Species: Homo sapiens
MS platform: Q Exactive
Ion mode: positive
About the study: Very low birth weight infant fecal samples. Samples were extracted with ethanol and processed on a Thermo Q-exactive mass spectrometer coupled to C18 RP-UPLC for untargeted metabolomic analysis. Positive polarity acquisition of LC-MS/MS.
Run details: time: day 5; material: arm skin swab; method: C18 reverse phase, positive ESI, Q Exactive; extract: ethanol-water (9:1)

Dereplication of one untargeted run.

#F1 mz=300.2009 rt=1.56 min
89.060=100 C4H9O2+ (*CCOCCO)
90.063=4
133.086=54 C6H13O3+ (*CCOCCOCCO)
134.089=4
177.112=16
195.123=3
239.149=3
283.175=39 C12H27O7+ (loss of NH3)
284.178=6
Which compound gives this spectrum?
C12H26O7, seen as [M+NH4]+; assigned to Hexaethylene glycol, OCCOCCOCCOCCOCCOCCO. Class: Organooxygen compounds. Confidence 0.94.
Ranked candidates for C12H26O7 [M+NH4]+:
- Hexaethylene glycol, OCCOCCOCCOCCOCCOCCO, p=0.94
- other, p=0.06

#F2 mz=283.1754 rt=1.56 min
89.060=100 C4H9O2+ (*CCOCCO)
90.063=5
133.086=41 C6H13O3+ (*CCOCCOCCO)
134.089=3
177.112=7 C8H17O4+ (*CCOCCOCCOCCO)
239.149=2 C10H23O6+ (loss of C2H4O)
265.141=10
283.175=4 C12H27O7+ precursor
Which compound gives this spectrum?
Neutral formula C12H26O7 ([M+H]+); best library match Hexaethylene glycol, SMILES OCCOCCOCCOCCOCCOCCO. Belongs to Organic oxygen compounds / Organooxygen compounds. May be an in-source fragment of F1.

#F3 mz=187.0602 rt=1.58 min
109.065=11 C7H9O+ (loss of CH2O4)
111.044=10 C6H7O2+ (loss of C2H4O3)
123.081=8
127.039=48 C6H7O3+ (loss of C2H4O2)
129.091=10
141.055=19 C7H9O3+ (loss of CH2O2)
151.076=19
155.034=100 C7H7O4+ (loss of CH4O)
156.037=9
169.086=13
What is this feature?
Likely formula C8H10O5 ([M+H]+, ion C8H11O5+). Confidence 0.96.
Ranked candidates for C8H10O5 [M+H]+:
- 5,6-dimethoxybenzene-1,2,4-triol, COc1c(O)cc(O)c(O)c1OC, p=0.08
- 3,6-dimethoxybenzene-1,2,4-triol, COc1cc(O)c(OC)c(O)c1O (in silico), p=0.07
- 2,4-dimethoxybenzene-1,3,5-triol, COc1c(O)cc(O)c(OC)c1O, p=0.04
- 4R-Talactone B, COC(=O)CC1=C(O)C(=O)OC1C, p=0.04
- other, p=0.77

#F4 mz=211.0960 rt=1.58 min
105.034=56 C7H5O+
109.065=9 C7H9O+
123.080=6 C8H11O+ (loss of C3H4O3)
141.055=9 C7H9O3+ (loss of C4H6O)
149.060=100 C9H9O2+ (loss of C2H6O2)
150.063=10
151.076=14 C9H11O2+ (loss of C2H4O2)
169.050=21 C8H9O4+ (loss of C3H6)
193.086=15 C11H13O3+ (loss of H2O)
211.095=6 C11H15O4+ precursor
What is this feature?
The ion is C11H15O4+. Class: Benzene and substituted derivatives. Confidence 1.00.

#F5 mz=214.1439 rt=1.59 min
81.070=48 C6H9+
93.070=43 C7H9+
95.049=56 C6H7O+
95.086=55 C7H11+
109.065=57 C7H9O+
135.080=51 C9H11O+ (loss of C2H9NO2)
151.039=42
153.091=100 C9H13O2+ (loss of C2H7NO)
179.107=44 C11H15O2+ (loss of H2O + NH3)
183.031=40
What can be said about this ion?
Likely formula C11H16O3 ([M+NH4]+, ion C11H20NO3+). Confidence 0.95.

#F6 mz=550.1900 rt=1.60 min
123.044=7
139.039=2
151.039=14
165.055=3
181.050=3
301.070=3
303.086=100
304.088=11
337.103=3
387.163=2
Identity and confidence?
No confident match or formula.

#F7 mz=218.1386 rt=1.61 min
99.044=28 C5H7O2+
119.086=4 C9H11+ (loss of CH9NO4)
123.080=8 C8H11O+ (loss of C2H9NO3)
127.075=7 C7H11O2+ (loss of C3H9NO2)
137.096=7 C9H13O+ (loss of CH7NO3)
141.091=6 C8H13O2+ (loss of C2H7NO2)
155.107=13 C9H15O2+ (loss of CH5NO2)
165.091=24 C10H13O2+ (loss of 2 H2O + NH3)
183.102=100 C10H15O3+ (loss of H2O + NH3)
184.105=12
Annotation?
Likely formula C10H16O4 ([M+NH4]+, ion C10H20NO4+). Confidence 0.99.
Ranked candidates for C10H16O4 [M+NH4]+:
- 6,9-dioxo-decanoic acid, CC(=O)CCC(=O)CCCCC(=O)O, p=0.18
- other, p=0.82

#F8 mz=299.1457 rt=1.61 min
89.060=22 C4H9O2+
133.086=12 C6H13O3+
177.112=4 C8H17O4+
237.161=3
251.126=10 C12H20NaO4+ (loss of CH4O2)
257.010=3
268.070=3
281.135=16 C13H22NaO5+ (loss of H2O)
283.175=11
299.146=100 C13H24NaO6+ precursor
What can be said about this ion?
Likely formula C13H24O6 ([M+Na]+, ion C13H24NaO6+). Confidence 0.92.

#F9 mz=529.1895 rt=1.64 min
102.091=56
137.060=55 C8H9O2+
146.118=17
153.019=18 C7H5O4+
167.070=70 C9H11O3+
234.087=12 C11H15NaO4+•
303.123=5
317.085=19
369.115=12 C15H22NaO9+
529.189=100 C22H34NaO13+ precursor
Best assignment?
Likely formula C22H34O13 ([M+Na]+, ion C22H34NaO13+). Confidence 0.97.

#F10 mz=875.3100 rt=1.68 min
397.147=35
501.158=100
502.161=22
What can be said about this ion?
No annotation.

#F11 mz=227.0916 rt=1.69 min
112.039=13
125.060=20 C7H9O2+
139.075=16 C8H11O2+ (loss of C3H4O3)
166.062=18 C9H10O3+•
167.070=100 C9H11O3+ (loss of C2H4O2)
178.062=58 C10H10O3+•
181.086=19 C10H13O3+ (loss of CH2O2)
195.065=19 C10H11O4+ (loss of CH4O)
209.081=45 C11H13O4+ (loss of H2O)
227.092=26 C11H15O5+ precursor
Which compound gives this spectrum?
The ion is C11H15O5+. Confidence 1.00.

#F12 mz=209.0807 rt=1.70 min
84.960=17
125.060=11 C7H9O2+ (loss of C4H4O2)
166.063=19 C9H10O3+•
169.050=10 C8H9O4+ (loss of C3H4)
178.062=56 C10H10O3+•
179.034=20 C9H7O4+ (loss of C2H6)
181.086=18 C10H13O3+ (loss of CO)
194.057=100 C10H10O4+•
195.061=11
209.080=52 C11H13O4+ precursor
Which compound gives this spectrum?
Tentative composition C11H13O4+. Confidence 0.88.

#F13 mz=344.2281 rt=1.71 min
87.044=3
89.060=100 C4H9O2+ (*CCOCCO)
90.063=4
133.086=64 C6H13O3+ (*CCOCCOCCO)
134.089=4
177.112=15 C8H17O4+ (*CCOCCOCCOCCO)
239.149=3
283.174=2
327.201=29 C14H31O8+ (loss of NH3)
328.204=5
Identity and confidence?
C14H30O8, seen as [M+NH4]+; assigned to heptaethylene glycol, OCCOCCOCCOCCOCCOCCOCCO. Class: Organooxygen compounds. Confidence 0.96.
Ranked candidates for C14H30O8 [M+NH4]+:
- heptaethylene glycol, OCCOCCOCCOCCOCCOCCOCCO, p=0.96
- other, p=0.04

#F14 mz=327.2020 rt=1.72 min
70.066=3
87.044=3
89.060=100 C4H9O2+ (*CCOCCO)
90.063=4
99.044=8 C5H7O2+
133.086=53 C6H13O3+ (*CCOCCOCCO)
134.089=3
177.112=10 C8H17O4+ (*CCOCCOCCOCCO)
229.073=9
309.171=3
Identity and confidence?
C14H30O8, seen as [M+H]+; assigned to heptaethylene glycol, OCCOCCOCCOCCOCCOCCOCCO. Class: Organooxygen compounds. Confidence 0.94.
Ranked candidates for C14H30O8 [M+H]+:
- heptaethylene glycol, OCCOCCOCCOCCOCCOCCOCCO, p=0.94
- other, p=0.06

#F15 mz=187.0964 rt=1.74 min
79.054=9 C6H7+
81.070=16 C6H9+
95.086=30 C7H11+ (loss of C2H4O4)
105.070=10 C8H9+ (loss of CH6O4)
123.080=100 C8H11O+ (loss of CH2O2 + H2O)
124.084=10
141.091=12 C8H13O2+ (loss of CH2O2)
151.075=36 C9H11O2+ (loss of 2 H2O)
169.086=17 C9H13O3+ (loss of H2O)
187.096=8 C9H15O4+ precursor
Identity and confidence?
The ion is C9H15O4+. Confidence 1.00.

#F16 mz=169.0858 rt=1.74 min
79.054=13 C6H7+ (loss of C3H6O3)
81.070=12 C6H9+ (loss of C3H4O3)
95.086=53 C7H11+ (loss of C2H2O3)
105.070=13 C8H9+ (loss of CH2O2 + H2O)
109.028=17 C6H5O2+ (loss of C3H8O)
123.080=100 C8H11O+ (loss of CH2O2)
125.060=12 C7H9O2+ (loss of C2H4O)
141.055=53 C7H9O3+ (loss of C2H4)
151.075=23 C9H11O2+ (loss of H2O)
169.086=20 C9H13O3+ precursor
Identity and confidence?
The ion is C9H13O3+. Confidence 1.00.

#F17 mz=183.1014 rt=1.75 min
93.070=42 C7H9+ (loss of C3H6O3)
95.086=46 C7H11+ (loss of C3H4O3)
97.065=62 C6H9O+ (loss of C4H6O2)
99.044=77 C5H7O2+ (loss of C5H8O)
113.964=60
123.080=66 C8H11O+ (loss of C2H4O2)
125.060=100 C7H9O2+ (loss of C3H6O)
137.096=68 C9H13O+ (loss of CH2O2)
165.091=85 C10H13O2+ (loss of H2O)
183.102=55 C10H15O3+ precursor
Which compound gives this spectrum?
The ion is C10H15O3+. Confidence 1.00.

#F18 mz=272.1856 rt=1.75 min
58.066=100 C3H8N+
70.065=7 C4H8N+
81.070=8 C6H9+
84.081=7 C5H10N+
112.087=7
115.039=5 C5H7O3+
123.117=28 C9H15+
140.143=10 C9H18N+
171.126=5
272.185=93 C14H26NO4+ precursor
Which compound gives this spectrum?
Likely formula C14H25NO4 ([M+H]+, ion C14H26NO4+). Class: Fatty Acyls. Confidence 0.94.
Ranked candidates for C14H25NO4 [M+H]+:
- COC(=O)CCC(=O)OC1CC(C)(C)NC(C)(C)C1, p=0.25
- CC1(C)CC(OC(=O)CCCC(=O)O)CC(C)(C)N1, p=0.23
- CC(CC(=O)OC1CC(C)(C)NC(C)(C)C1)C(=O)O, p=0.04
- other, p=0.48

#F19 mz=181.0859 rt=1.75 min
93.070=20 C7H9+ (loss of C3H4O3)
95.049=39 C6H7O+ (loss of C4H6O2)
99.044=47 C5H7O2+ (loss of C5H6O)
123.080=18 C8H11O+ (loss of C2H2O2)
135.080=63 C9H11O+ (loss of CH2O2)
136.075=25
153.091=18 C9H13O2+ (loss of CO)
163.075=100 C10H11O2+ (loss of H2O)
164.068=18
181.086=78 C10H13O3+ precursor
Which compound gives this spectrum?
The ion is C10H13O3+. Confidence 1.00.

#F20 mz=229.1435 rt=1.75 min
71.049=11 C4H7O+
93.070=11 C7H9+
95.049=60 C6H7O+
99.044=100 C5H7O2+
109.065=27 C7H9O+
133.101=12 C10H13+ (loss of C2H8O4)
135.080=39 C9H11O+ (loss of C3H10O3)
151.112=15 C10H15O+ (loss of C2H6O3)
153.091=29 C9H13O2+ (loss of C3H8O2)
169.122=28 C10H17O2+ (loss of C2H4O2)
Best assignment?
Likely formula C12H20O4 ([M+H]+, ion C12H21O4+). Confidence 0.96.

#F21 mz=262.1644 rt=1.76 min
81.070=58 C6H9+
116.071=52
120.081=42
123.080=95 C8H11O+
167.107=58 C10H15O2+ (loss of C2H9NO3)
197.117=51 C11H17O3+ (loss of CH7NO2)
209.117=100 C12H17O3+ (loss of 2 H2O + NH3)
221.079=59
227.128=81 C12H19O4+ (loss of H2O + NH3)
245.138=75 C12H21O5+ (loss of NH3)
Which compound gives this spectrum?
The ion is C12H24NO5+. Confidence 1.00.

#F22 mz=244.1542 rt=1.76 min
81.070=65 C6H9+
95.049=80 C6H7O+
99.044=52 C5H7O2+
101.060=58 C5H9O2+
107.086=43 C8H11+
123.080=100 C8H11O+
149.096=79 C10H13O+ (loss of C2H9NO3)
167.107=72 C10H15O2+ (loss of C2H7NO2)
207.138=75
209.117=59 C12H17O3+ (loss of H2O + NH3)
Best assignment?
The ion is C12H22NO4+. Confidence 0.99.

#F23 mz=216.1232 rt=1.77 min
95.049=14 C6H7O+
99.044=8 C5H7O2+
111.080=14 C7H11O+
135.080=9 C9H11O+ (loss of CH7NO3)
139.075=17 C8H11O2+ (loss of C2H7NO2)
153.091=6 C9H13O2+ (loss of CH5NO2)
163.075=13 C10H11O2+ (loss of 2 H2O + NH3)
181.086=100 C10H13O3+ (loss of H2O + NH3)
182.089=12
199.096=28 C10H15O4+ (loss of NH3)
What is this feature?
Likely formula C10H14O4 ([M+NH4]+, ion C10H18NO4+). Confidence 0.98.
Ranked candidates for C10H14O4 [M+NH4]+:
- 1-(2-methyl-5-oxooxolan-2-yl)pentane-1,4-dione, CC(=O)CCC(=O)C1(C)CCC(=O)O1, p=0.15
- 5-methyl-5-[(5-oxooxolan-2-yl)methyl]oxolan-2-one, CC1(CC2CCC(=O)O2)CCC(=O)O1, p=0.03
- other, p=0.82

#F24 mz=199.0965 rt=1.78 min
93.070=14 C7H9+
95.049=84 C6H7O+
99.044=30 C5H7O2+
111.080=16 C7H11O+ (loss of C3H4O3)
135.080=39 C9H11O+ (loss of CH2O2 + H2O)
139.075=16 C8H11O2+ (loss of C2H4O2)
140.047=27 C7H8O3+•
153.091=18 C9H13O2+ (loss of CH2O2)
163.075=43 C10H11O2+ (loss of 2 H2O)
181.086=100 C10H13O3+ (loss of H2O)
Best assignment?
The ion is C10H15O4+. Confidence 1.00.

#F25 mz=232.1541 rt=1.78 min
95.049=53 C6H7O+
99.044=59 C5H7O2+
107.086=35 C8H11+
109.065=34 C7H9O+
151.075=44 C9H11O2+ (loss of C2H11NO2)
151.112=49 C10H15O+ (loss of CH7NO3)
179.071=56
179.106=100 C11H15O2+ (loss of 2 H2O + NH3)
197.081=41
197.118=69 C11H17O3+ (loss of H2O + NH3)
What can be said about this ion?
The ion is C11H22NO4+. Confidence 0.94.

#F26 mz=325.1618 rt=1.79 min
70.065=1
116.071=2
151.075=1 C9H11O2+
271.118=1
273.028=3
291.039=3
301.022=1
307.151=13 C15H24NaO5+ (loss of H2O)
308.154=3
325.162=100 C15H26NaO6+ precursor
Annotation?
Likely formula C15H26O6 ([M+Na]+, ion C15H26NaO6+). Confidence 0.96.

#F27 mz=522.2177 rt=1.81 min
85.029=65 C4H5O2+
97.029=20 C5H5O2+
103.039=76 C4H7O3+
109.028=15 C6H5O2+
127.039=100 C6H7O3+
145.050=67 C6H9O4+
163.060=38 C6H11O5+
181.086=64 C10H13O3+
199.096=35 C10H15O4+
289.108=17
Identity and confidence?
Likely formula C22H32O13 ([M+NH4]+, ion C22H36NO13+). Confidence 0.99.

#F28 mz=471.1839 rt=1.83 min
95.010=3 C3H4NaO2+
113.021=4 C3H6NaO3+
185.042=5 C6H10NaO5+
219.063=2 C10H12NaO4+
234.086=25 C11H15NaO4+•
235.091=4
259.079=6 C9H16NaO7+
277.104=3 C13H18NaO5+
441.172=4 C19H30NaO10+ (loss of CH2O)
471.184=100 C20H32NaO11+ precursor
Best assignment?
Likely formula C20H32O11 ([M+Na]+, ion C20H32NaO11+). Class: Benzene and substituted derivatives. Confidence 1.00.
Ranked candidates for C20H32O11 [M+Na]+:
- COc1cc(CCCO)cc(OC)c1OC(CO)COC1OC(CO)C(O)C(O)C1O (in silico), p=0.19
- COc1cc(OC(CO)COC2OC(CO)C(O)C(O)C2O)c(OC)cc1CCCO, p=0.13
- other, p=0.68

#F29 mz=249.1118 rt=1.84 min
129.070=6 C10H9+
131.086=11 C10H11+
159.081=22 C11H11O+ (loss of C3H6O3)
161.096=8 C11H13O+ (loss of C3H4O3)
187.076=16 C12H11O2+ (loss of C2H6O2)
189.091=10 C12H13O2+ (loss of C2H4O2)
204.079=8 C12H12O3+•
209.078=4
231.102=6 C14H15O3+ (loss of H2O)
249.112=100 C14H17O4+ precursor
Best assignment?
The ion is C14H17O4+. Confidence 1.00.

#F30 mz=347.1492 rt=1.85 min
107.049=17 C7H7O+
121.065=18 C8H9O+
137.060=23 C8H9O2+
147.044=35 C9H7O2+
149.060=31 C9H9O2+
157.065=19 C11H9O+
167.070=86 C9H11O3+
175.075=100 C11H11O2+
181.086=82 C10H13O3+
301.107=25 C17H17O5+ (loss of C2H6O)
What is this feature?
The ion is C19H23O6+. Confidence 1.00.
